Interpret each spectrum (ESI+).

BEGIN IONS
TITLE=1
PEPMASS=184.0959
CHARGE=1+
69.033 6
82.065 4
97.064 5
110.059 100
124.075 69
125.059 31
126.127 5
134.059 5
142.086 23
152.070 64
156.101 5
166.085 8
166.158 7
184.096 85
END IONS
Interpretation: Ion C9H14NO3+, likely [M+H]+ of C9H13NO3; structure open. Retention 3.4 min.
Fragment ions: 184.096 precursor | 166.085 C9H12NO2+ loss of H2O | 156.101 C8H14NO2+ loss of CO | 152.070 C8H10NO2+ loss of CH4O | 142.086 C7H12NO2+ loss of C2H2O | 134.059 C8H8NO+ loss of CH6O2 | 125.059 C7H9O2+ loss of C2H5NO | 124.075 C7H10NO+ loss of C2H4O2 | 110.059 C6H8NO+ loss of C3H6O2 | 97.064 C6H9O+ loss of C3H5NO2 | 82.065 C5H8N+ loss of C4H6O3 | 69.033 C4H5O+ loss of C5H9NO2

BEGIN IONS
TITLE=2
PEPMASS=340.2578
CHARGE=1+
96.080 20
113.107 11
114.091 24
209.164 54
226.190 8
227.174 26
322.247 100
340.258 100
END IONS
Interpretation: Ion formula C18H34N3O3+; adduct and structure open. Retention 3.4 min.
Fragment ions: 340.258 precursor | 322.247 C18H32N3O2+ loss of H2O | 227.174 C12H23N2O2+ loss of C6H11NO | 226.190 C12H24N3O+ loss of C6H10O2 | 209.164 C12H21N2O+ loss of C6H13NO2 | 114.091 C6H12NO+ | 113.107 C6H13N2+ | 96.080 C6H10N+

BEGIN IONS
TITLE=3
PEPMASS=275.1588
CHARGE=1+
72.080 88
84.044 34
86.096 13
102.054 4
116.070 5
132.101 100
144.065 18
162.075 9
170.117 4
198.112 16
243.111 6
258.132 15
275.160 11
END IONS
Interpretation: Ion C12H23N2O5+, likely [M+H]+ of C12H22N2O5; structure open. Class: Carboxylic acids and derivatives. Retention 3.4 min.
Fragment ions: 275.160 precursor | 258.132 C12H20NO5+ loss of NH3 | 198.112 C10H16NO3+ loss of C2H7NO2 | 170.117 C9H16NO2+ loss of C3H7NO3 | 162.075 C6H12NO4+ loss of C6H11NO | 144.065 C6H10NO3+ loss of C6H13NO2 | 132.101 C6H14NO2+ loss of C6H9NO3 | 116.070 C5H10NO2+ loss of C7H13NO3 | 102.054 C4H8NO2+ loss of C8H15NO3 | 86.096 C5H12N+ loss of C7H11NO5 | 84.044 C4H6NO+ loss of C8H17NO4 | 72.080 C4H10N+
Possible structures for C12H22N2O5 [M+H]+ (probability): COC(=O)C(N)CCC(=O)NC(C(=O)OC)C(C)C (in silico) (0.14) | other (0.86)

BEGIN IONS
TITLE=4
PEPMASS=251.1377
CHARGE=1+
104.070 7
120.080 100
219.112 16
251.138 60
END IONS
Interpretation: Ion C13H19N2O3+, likely [M+H]+ of C13H18N2O3; structure open. Class: Carboxylic acids and derivatives. Retention 3.4 min.
Fragment ions: 251.138 precursor | 219.112 C12H15N2O2+ loss of CH4O | 120.080 C8H10N+ loss of C5H9NO3 | 104.070 C4H10NO2+ loss of C9H9NO
Possible structures for C13H18N2O3 [M+H]+ (probability): COC(=O)C(C)NC(=O)C(N)Cc1ccccc1 (0.13) | other (0.87)

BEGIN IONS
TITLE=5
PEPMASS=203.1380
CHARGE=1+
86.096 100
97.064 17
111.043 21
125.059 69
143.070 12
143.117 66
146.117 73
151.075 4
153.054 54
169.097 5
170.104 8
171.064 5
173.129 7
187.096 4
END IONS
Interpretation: Ion C9H19N2O3+, likely [M+H]+ of C9H18N2O3; structure open. Class: Carboxylic acids and derivatives. Retention 3.5 min.
Fragment ions: 169.097 C8H13N2O2+ loss of CH6O | 146.117 C7H16NO2+ loss of C2H3NO | 143.117 C7H15N2O+ loss of C2H4O2 | 143.070 C7H11O3+ loss of C2H8N2 | 125.059 C7H9O2+ loss of C2H10N2O | 111.043 C6H7O2+ loss of C3H12N2O | 97.064 C6H9O+ loss of C3H10N2O2 | 86.096 C5H12N+ loss of C4H7NO3
Possible structures for C9H18N2O3 [M+H]+ (probability): methyl (2S)-2-[(2-aminoacetyl)amino]-4-methylpentanoate, COC(=O)C(CC(C)C)NC(=O)CN (0.27) | other (0.73)

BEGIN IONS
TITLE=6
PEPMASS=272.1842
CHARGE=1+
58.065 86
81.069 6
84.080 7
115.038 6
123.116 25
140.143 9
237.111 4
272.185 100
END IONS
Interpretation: Ion C14H26NO4+, likely [M+H]+ of C14H25NO4; structure open. Class: Fatty Acyls. Retention 3.4 min.
Fragment ions: 272.185 precursor | 140.143 C9H18N+ loss of C5H8O4 | 123.116 C9H15+ loss of C5H11NO4 | 115.038 C5H7O3+ loss of C9H19NO | 84.080 C5H10N+ loss of C9H16O4 | 81.069 C6H9+ loss of C8H17NO4 | 58.065 C3H8N+
Possible structures for C14H25NO4 [M+H]+ (probability): COC(=O)CCC(=O)OC1CC(C)(C)NC(C)(C)C1 (0.25) | CC1(C)CC(OC(=O)CCCC(=O)O)CC(C)(C)N1 (0.23) | CC(CC(=O)OC1CC(C)(C)NC(C)(C)C1)C(=O)O (0.04) | other (0.48)

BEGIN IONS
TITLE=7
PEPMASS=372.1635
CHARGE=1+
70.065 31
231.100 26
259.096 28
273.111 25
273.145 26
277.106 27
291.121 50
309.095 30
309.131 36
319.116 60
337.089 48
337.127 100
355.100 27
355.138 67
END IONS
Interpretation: Ion formula C17H26NO8+; adduct and structure open. Retention 3.5 min.
Fragment ions: 337.127 C17H21O7+ loss of H2O + NH3 | 319.116 C17H19O6+ loss of 2 H2O + NH3 | 309.131 C16H21O6+ loss of CH5NO2 | 309.095 C15H17O7+ loss of C2H9NO | 291.121 C16H19O5+ loss of CH7NO3 | 277.106 C15H17O5+ loss of C2H9NO3 | 273.111 C16H17O4+ loss of CH9NO4 | 231.100 C14H15O3+ loss of C3H11NO5

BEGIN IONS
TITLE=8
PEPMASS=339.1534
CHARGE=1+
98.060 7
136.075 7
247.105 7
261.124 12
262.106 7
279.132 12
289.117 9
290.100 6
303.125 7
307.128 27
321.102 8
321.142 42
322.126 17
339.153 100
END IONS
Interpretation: Ion formula C16H23N2O6+; adduct and structure open. Retention 3.5 min.
Fragment ions: 339.153 precursor | 322.126 C16H20NO6+ loss of NH3 | 321.142 C16H21N2O5+ loss of H2O | 307.128 C15H19N2O5+ loss of CH4O | 289.117 C15H17N2O4+ loss of CH6O2 | 279.132 C14H19N2O4+ loss of C2H4O2 | 262.106 C14H16NO4+ loss of C2H7NO2 | 136.075 C8H10NO+ | 98.060 C5H8NO+

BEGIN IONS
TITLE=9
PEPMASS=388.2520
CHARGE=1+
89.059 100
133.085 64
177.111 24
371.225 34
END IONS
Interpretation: [M+NH4]+ of C16H34O9: Octaethylene glycol, OCCOCCOCCOCCOCCOCCOCCOCCO. Class: Organooxygen compounds. Retention 3.4 min.
Fragment ions: 371.225 C16H35O9+ loss of NH3 | 177.111 C8H17O4+ from *CCOCCOCCOCCO | 133.085 C6H13O3+ from *CCOCCOCCO | 89.059 C4H9O2+ from *CCOCCO
Possible structures for C16H34O9 [M+NH4]+ (probability): Octaethylene glycol, OCCOCCOCCOCCOCCOCCOCCOCCO (0.92) | other (0.08)

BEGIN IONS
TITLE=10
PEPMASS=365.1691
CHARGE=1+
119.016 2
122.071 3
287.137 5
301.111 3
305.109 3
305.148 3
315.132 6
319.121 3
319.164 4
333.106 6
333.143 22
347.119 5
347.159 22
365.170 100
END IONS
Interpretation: Ion formula C18H25N2O6+; adduct and structure open. Retention 3.5 min.
Fragment ions: 365.170 precursor | 347.159 C18H23N2O5+ loss of H2O | 333.143 C17H21N2O5+ loss of CH4O | 319.164 C17H23N2O4+ loss of CH2O2 | 315.132 C17H19N2O4+ loss of CH6O2 | 305.148 C16H21N2O4+ loss of C2H4O2 | 287.137 C16H19N2O3+ loss of C2H6O3

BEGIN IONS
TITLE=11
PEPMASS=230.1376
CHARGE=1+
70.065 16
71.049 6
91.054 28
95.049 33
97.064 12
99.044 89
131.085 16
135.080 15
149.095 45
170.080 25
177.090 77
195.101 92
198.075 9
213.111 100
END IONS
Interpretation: Ion formula C11H20NO4+; adduct and structure open. Retention 3.5 min.
Fragment ions: 213.111 C11H17O4+ loss of NH3 | 195.101 C11H15O3+ loss of H2O + NH3 | 177.090 C11H13O2+ loss of 2 H2O + NH3 | 170.080 C8H12NO3+ loss of C3H8O | 149.095 C10H13O+ loss of CH7NO3 | 135.080 C9H11O+ loss of C2H9NO3 | 131.085 C10H11+ loss of CH9NO4 | 99.044 C5H7O2+ loss of C6H13NO2 | 97.064 C6H9O+ loss of C5H11NO3 | 95.049 C6H7O+ loss of C5H13NO3 | 91.054 C7H7+ loss of C4H13NO4 | 71.049 C4H7O+ loss of C7H13NO3

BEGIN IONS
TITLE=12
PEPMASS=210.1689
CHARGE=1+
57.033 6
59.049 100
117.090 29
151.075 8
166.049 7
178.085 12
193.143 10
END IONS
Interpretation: Ion C9H24NO4+, likely [M+NH4]+ of C9H20O4; structure open. Class: Organooxygen compounds. Retention 3.4 min.
Fragment ions: 193.143 C9H21O4+ loss of NH3 | 117.090 C6H13O2+ loss of C3H11NO2 | 59.049 C3H7O+ loss of C6H17NO3 | 57.033 C3H5O+ loss of C6H19NO3

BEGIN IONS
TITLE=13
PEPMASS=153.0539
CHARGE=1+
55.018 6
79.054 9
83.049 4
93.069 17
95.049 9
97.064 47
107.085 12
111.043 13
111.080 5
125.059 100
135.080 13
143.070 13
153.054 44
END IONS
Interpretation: Ion formula C8H9O3+; adduct and structure open. Retention 3.5 min.
Fragment ions: 153.054 precursor | 125.059 C7H9O2+ loss of CO | 111.043 C6H7O2+ loss of C2H2O | 97.064 C6H9O+ loss of C2O2 | 95.049 C6H7O+ loss of C2H2O2 | 83.049 C5H7O+ loss of C3H2O2 | 79.054 C6H7+ loss of C2H2O3 | 55.018 C3H3O+ loss of C5H6O2

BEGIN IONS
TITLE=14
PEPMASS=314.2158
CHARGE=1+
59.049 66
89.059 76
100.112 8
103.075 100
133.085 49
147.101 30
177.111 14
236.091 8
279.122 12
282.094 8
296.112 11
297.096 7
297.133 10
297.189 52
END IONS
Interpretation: Ion C13H32NO7+, likely [M+NH4]+ of C13H28O7; structure open. Retention 3.5 min.
Fragment ions: 297.189 C13H29O7+ loss of NH3 | 147.101 C7H15O3+ loss of C6H17NO4 | 133.085 C6H13O3+ loss of C7H19NO4 | 103.075 C5H11O2+ | 89.059 C4H9O2+ | 59.049 C3H7O+
Possible structures for C13H28O7 [M+NH4]+ (probability): hexaethylene glycol monomethyl ether, COCCOCCOCCOCCOCCOCCO (0.46) | other (0.54)

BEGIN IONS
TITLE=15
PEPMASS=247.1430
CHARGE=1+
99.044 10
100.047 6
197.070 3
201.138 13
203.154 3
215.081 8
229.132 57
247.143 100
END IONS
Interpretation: Ion formula C14H19N2O2+; adduct and structure open. Retention 3.4 min.
Fragment ions: 247.143 precursor | 229.132 C14H17N2O+ loss of H2O | 203.154 C13H19N2+ loss of CO2 | 201.138 C13H17N2+ loss of CH2O2 | 99.044 C5H7O2+ loss of C9H12N2

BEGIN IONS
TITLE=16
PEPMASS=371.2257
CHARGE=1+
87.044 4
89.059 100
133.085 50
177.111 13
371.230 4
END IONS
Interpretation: Ion formula C16H35O9+; adduct and structure open. Class: Organooxygen compounds. Retention 3.4 min.
Fragment ions: 371.230 precursor | 177.111 C8H17O4+ loss of C8H18O5 | 133.085 C6H13O3+ | 89.059 C4H9O2+ | 87.044 C4H7O2+

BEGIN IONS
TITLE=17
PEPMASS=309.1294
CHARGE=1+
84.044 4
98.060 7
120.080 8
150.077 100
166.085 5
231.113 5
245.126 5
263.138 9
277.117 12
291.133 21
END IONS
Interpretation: Ion C12H17N6O4+, likely [M+H]+ of C12H16N6O4; structure open. Class: Purine nucleosides. Retention 3.4 min.
Fragment ions: 166.085 C9H12NO2+ loss of C3H5N5O2 | 150.077 C6H8N5+ loss of C6H9NO4 | 120.080 C8H10N+ loss of C4H7N5O4 | 98.060 C5H8NO+ | 84.044 C4H6NO+
Possible structures for C12H16N6O4 [M+H]+ (probability): CNC(=O)C1OC(n2cnc3c(NC)ncnc32)C(O)C1O (0.27) | other (0.73)

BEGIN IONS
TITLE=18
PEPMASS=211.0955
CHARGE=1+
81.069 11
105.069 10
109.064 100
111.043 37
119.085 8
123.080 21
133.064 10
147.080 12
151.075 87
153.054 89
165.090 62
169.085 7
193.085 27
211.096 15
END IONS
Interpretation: Ion formula C11H15O4+; adduct and structure open. Retention 3.5 min.
Fragment ions: 211.096 precursor | 193.085 C11H13O3+ loss of H2O | 169.085 C9H13O3+ loss of C2H2O | 165.090 C10H13O2+ loss of CH2O2 | 153.054 C8H9O3+ loss of C3H6O | 151.075 C9H11O2+ loss of C2H4O2 | 147.080 C10H11O+ loss of CH2O2 + H2O | 133.064 C9H9O+ loss of C2H6O3 | 123.080 C8H11O+ loss of C3H4O3 | 119.085 C9H11+ loss of C2H4O4 | 111.043 C6H7O2+ loss of C5H8O2 | 109.064 C7H9O+ loss of C4H6O3 | 105.069 C8H9+ loss of C3H6O4 | 81.069 C6H9+ loss of C5H6O4

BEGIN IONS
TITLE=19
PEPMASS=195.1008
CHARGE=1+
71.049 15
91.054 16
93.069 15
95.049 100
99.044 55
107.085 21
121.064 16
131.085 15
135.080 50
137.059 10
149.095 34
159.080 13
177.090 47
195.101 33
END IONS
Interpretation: Ion formula C11H15O3+; adduct and structure open. Possibly formed in the source. Retention 3.5 min.
Fragment ions: 195.101 precursor | 177.090 C11H13O2+ loss of H2O | 159.080 C11H11O+ loss of 2 H2O | 149.095 C10H13O+ loss of CH2O2 | 137.059 C8H9O2+ loss of C3H6O | 135.080 C9H11O+ loss of C2H4O2 | 131.085 C10H11+ loss of CH2O2 + H2O | 121.064 C8H9O+ loss of C3H6O2 | 107.085 C8H11+ loss of C3H4O3 | 99.044 C5H7O2+ loss of C6H8O | 95.049 C6H7O+ loss of C5H8O2 | 93.069 C7H9+ loss of C4H6O3 | 91.054 C7H7+ loss of C4H8O3 | 71.049 C4H7O+ loss of C7H8O2

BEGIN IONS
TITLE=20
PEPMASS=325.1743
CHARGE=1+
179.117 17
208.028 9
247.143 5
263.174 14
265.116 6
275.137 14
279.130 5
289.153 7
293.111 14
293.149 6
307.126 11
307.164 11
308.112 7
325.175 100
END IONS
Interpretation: Ion formula C16H25N2O5+; adduct and structure open. Retention 3.4 min.
Fragment ions: 325.175 precursor | 307.164 C16H23N2O4+ loss of H2O | 293.149 C15H21N2O4+ loss of CH4O | 289.153 C16H21N2O3+ loss of 2 H2O | 275.137 C15H19N2O3+ loss of CH6O2 | 265.116 C13H17N2O4+ loss of C3H8O | 263.174 C15H23N2O2+ loss of CH2O3 | 247.143 C14H19N2O2+ loss of C2H6O3 | 179.117 C10H15N2O+ loss of C6H10O4

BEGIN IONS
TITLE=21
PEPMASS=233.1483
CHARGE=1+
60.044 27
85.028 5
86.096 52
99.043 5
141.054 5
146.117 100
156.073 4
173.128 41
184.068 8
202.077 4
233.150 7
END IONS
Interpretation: Ion C10H21N2O4+, likely [M+H]+ of C10H20N2O4; structure open. Class: Carboxylic acids and derivatives. Retention 3.4 min.
Fragment ions: 233.150 precursor | 173.128 C8H17N2O2+ loss of C2H4O2 | 146.117 C7H16NO2+ loss of C3H5NO2 | 141.054 C7H9O3+ loss of C3H12N2O | 99.043 C5H7O2+ loss of C5H14N2O2 | 86.096 C5H12N+ loss of C5H9NO4 | 85.028 C4H5O2+ loss of C6H16N2O2 | 60.044 C2H6NO+ loss of C8H15NO3
Possible structures for C10H20N2O4 [M+H]+ (probability): CCC(C)C(NC(=O)C(N)CO)C(=O)OC (in silico) (0.12) | other (0.88)

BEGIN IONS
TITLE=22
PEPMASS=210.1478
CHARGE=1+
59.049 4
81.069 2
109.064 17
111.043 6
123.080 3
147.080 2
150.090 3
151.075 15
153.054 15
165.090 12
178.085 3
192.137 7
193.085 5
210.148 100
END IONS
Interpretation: Ion formula C12H20NO2+; adduct and structure open. Retention 3.5 min.
Fragment ions: 210.148 precursor | 192.137 C12H18NO+ loss of H2O | 165.090 C10H13O2+ loss of C2H7N | 151.075 C9H11O2+ loss of C3H9N | 150.090 C9H12NO+ loss of C3H8O | 147.080 C10H11O+ loss of C2H9NO | 123.080 C8H11O+ loss of C4H9NO | 111.043 C6H7O2+ loss of C6H13N | 109.064 C7H9O+ loss of C5H11NO | 81.069 C6H9+ loss of C6H11NO2 | 59.049 C3H7O+ loss of C9H13NO

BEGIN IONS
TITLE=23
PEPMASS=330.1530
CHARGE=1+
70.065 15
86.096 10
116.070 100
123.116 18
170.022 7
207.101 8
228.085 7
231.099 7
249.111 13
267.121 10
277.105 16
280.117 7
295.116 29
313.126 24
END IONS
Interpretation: Ion formula C15H24NO7+; adduct and structure open. Retention 3.4 min.
Fragment ions: 313.126 C15H21O7+ loss of NH3 | 295.116 C15H19O6+ loss of H2O + NH3 | 280.117 C14H18NO5+ loss of CH6O2 | 277.105 C15H17O5+ loss of 2 H2O + NH3 | 267.121 C14H19O5+ loss of CH5NO2 | 249.111 C14H17O4+ loss of CH7NO3 | 231.099 C14H15O3+ loss of CH9NO4 | 228.085 C10H14NO5+ loss of C5H10O2 | 207.101 C12H15O3+ loss of C3H9NO4 | 123.116 C9H15+

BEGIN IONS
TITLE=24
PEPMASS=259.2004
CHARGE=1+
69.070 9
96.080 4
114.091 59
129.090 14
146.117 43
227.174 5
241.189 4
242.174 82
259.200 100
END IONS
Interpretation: Ion C13H27N2O3+, likely [M+H]+ of C13H26N2O3; structure open. Class: Fatty Acyls. Retention 3.4 min.
Fragment ions: 259.200 precursor | 242.174 C13H24NO3+ loss of NH3 | 241.189 C13H25N2O2+ loss of H2O | 227.174 C12H23N2O2+ loss of CH4O | 146.117 C7H16NO2+ loss of C6H11NO | 129.090 C7H13O2+ loss of C6H14N2O | 114.091 C6H12NO+ loss of C7H15NO2 | 96.080 C6H10N+ loss of C7H17NO3 | 69.070 C5H9+ loss of C8H18N2O3
Possible structures for C13H26N2O3 [M+H]+ (probability): methyl 6-(6-aminohexanoylamino)hexanoate, COC(=O)CCCCCNC(=O)CCCCCN (in silico) (0.21) | other (0.79)

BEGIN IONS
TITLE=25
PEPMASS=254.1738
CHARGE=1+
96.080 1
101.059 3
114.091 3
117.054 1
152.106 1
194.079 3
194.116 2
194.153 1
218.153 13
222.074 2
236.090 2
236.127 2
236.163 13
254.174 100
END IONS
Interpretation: Ion C14H24NO3+, likely [M+H]+ of C14H23NO3; structure open. Retention 3.5 min.
Fragment ions: 254.174 precursor | 236.163 C14H22NO2+ loss of H2O | 218.153 C14H20NO+ loss of 2 H2O | 194.153 C12H20NO+ loss of C2H4O2 | 194.116 C11H16NO2+ loss of C3H8O | 152.106 C9H14NO+ loss of C5H10O2 | 117.054 C5H9O3+ loss of C9H15N | 114.091 C6H12NO+ loss of C8H12O2 | 101.059 C5H9O2+ loss of C9H15NO | 96.080 C6H10N+ loss of C8H14O3

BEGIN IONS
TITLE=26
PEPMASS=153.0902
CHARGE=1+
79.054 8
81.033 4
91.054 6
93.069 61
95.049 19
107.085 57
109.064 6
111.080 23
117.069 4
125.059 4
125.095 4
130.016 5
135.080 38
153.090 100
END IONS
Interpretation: Ion formula C9H13O2+; adduct and structure open. Possibly formed in the source. Retention 3.3 min.
Fragment ions: 153.090 precursor | 135.080 C9H11O+ loss of H2O | 125.095 C8H13O+ loss of CO | 125.059 C7H9O2+ loss of C2H4 | 117.069 C9H9+ loss of 2 H2O | 111.080 C7H11O+ loss of C2H2O | 109.064 C7H9O+ loss of C2H4O | 107.085 C8H11+ loss of CH2O2 | 95.049 C6H7O+ loss of C3H6O | 93.069 C7H9+ loss of C2H4O2 | 91.054 C7H7+ loss of C2H6O2 | 81.033 C5H5O+ loss of C4H8O | 79.054 C6H7+ loss of C3H6O2

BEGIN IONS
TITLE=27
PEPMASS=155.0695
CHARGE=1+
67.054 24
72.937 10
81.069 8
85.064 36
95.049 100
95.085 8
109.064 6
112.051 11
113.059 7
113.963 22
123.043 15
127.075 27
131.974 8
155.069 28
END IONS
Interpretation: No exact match. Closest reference: 3,4-Dimethoxy-5-hydroxybenzaldehyde, COc1cc(C=O)cc(O)c1OC ([M+H]+ 183.0652), shifted by -27.9949 (-CO). 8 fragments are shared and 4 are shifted. Likely C8H10O3, observed as [M+H]+. The link is tentative. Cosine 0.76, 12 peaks. Retention 3.5 min.
Fragment ions: 155.069 precursor | 127.075 C7H11O2+ loss of CO | 123.043 C7H7O2+ loss of CH4O | 113.059 C6H9O2+ loss of C2H2O | 95.049 C6H7O+ loss of C2H4O2 | 67.054 C5H7+ loss of C3H4O3

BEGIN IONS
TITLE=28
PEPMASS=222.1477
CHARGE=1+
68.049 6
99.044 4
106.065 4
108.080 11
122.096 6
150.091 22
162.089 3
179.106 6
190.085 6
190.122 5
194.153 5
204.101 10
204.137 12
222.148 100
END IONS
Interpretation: Ion formula C13H20NO2+; adduct and structure open. Retention 3.5 min.
Fragment ions: 222.148 precursor | 204.137 C13H18NO+ loss of H2O | 194.153 C12H20NO+ loss of CO | 190.122 C12H16NO+ loss of CH4O | 179.106 C11H15O2+ loss of C2H5N | 150.091 C9H12NO+ loss of C4H8O | 122.096 C8H12N+ loss of C5H8O2 | 108.080 C7H10N+ loss of C6H10O2 | 106.065 C7H8N+ loss of C6H12O2 | 99.044 C5H7O2+ loss of C8H13N | 68.049 C4H6N+ loss of C9H14O2

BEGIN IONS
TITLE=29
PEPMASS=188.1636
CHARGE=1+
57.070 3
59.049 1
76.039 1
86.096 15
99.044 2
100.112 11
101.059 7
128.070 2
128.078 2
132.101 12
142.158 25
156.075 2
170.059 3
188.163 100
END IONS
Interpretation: Ion C10H22NO2+, likely [M+H]+ of C10H21NO2; structure open. Class: Carboxylic acids and derivatives. Retention 3.5 min.
Fragment ions: 188.163 precursor | 142.158 C9H20N+ loss of CH2O2 | 132.101 C6H14NO2+ loss of C4H8 | 101.059 C5H9O2+ loss of C5H13N | 100.112 C6H14N+ loss of C4H8O2 | 99.044 C5H7O2+ loss of C5H15N | 86.096 C5H12N+ loss of C5H10O2 | 76.039 C2H6NO2+ loss of C8H16 | 59.049 C3H7O+ loss of C7H15NO | 57.070 C4H9+ loss of C6H13NO2
Possible structures for C10H21NO2 [M+H]+ (probability): 2-(dibutylamino)acetic acid, CCCCN(CCCC)CC(=O)O (0.36) | other (0.64)

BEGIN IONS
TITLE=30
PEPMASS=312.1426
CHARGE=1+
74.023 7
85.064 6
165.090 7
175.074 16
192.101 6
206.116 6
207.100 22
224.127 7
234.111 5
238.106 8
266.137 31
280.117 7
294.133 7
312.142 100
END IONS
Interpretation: Ion C15H22NO6+, likely [M+H]+ of C15H21NO6; structure open. Retention 3.4 min.
Fragment ions: 312.142 precursor | 294.133 C15H20NO5+ loss of H2O | 280.117 C14H18NO5+ loss of CH4O | 266.137 C14H20NO4+ loss of CH2O2 | 238.106 C12H16NO4+ loss of C3H6O2 | 234.111 C13H16NO3+ loss of C2H6O3 | 224.127 C12H18NO3+ loss of C3H4O3 | 207.100 C12H15O3+ loss of C3H7NO3 | 206.116 C12H16NO2+ loss of C3H6O4 | 192.101 C11H14NO2+ loss of C4H8O4 | 175.074 C11H11O2+ loss of C4H11NO4 | 165.090 C10H13O2+ loss of C5H9NO4 | 85.064 C5H9O+ | 74.023 C2H4NO2+
Possible structures for C15H21NO6 [M+H]+ (probability): Domoic acid, CC(=CC=CC(C)C(=O)O)C1CNC(C(=O)O)C1CC(=O)O (0.21) | other (0.79)

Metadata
Listed for the study as a whole: environmental samples, Synechococcus
MS platform: Q Exactive Plus
Preparation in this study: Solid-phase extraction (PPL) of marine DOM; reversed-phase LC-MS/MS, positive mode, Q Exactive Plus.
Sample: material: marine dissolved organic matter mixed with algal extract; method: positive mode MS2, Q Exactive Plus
Data set: DOM Inter-Laboratory-LCMS-2021-Lab030
Tags: DOM, Interlab study
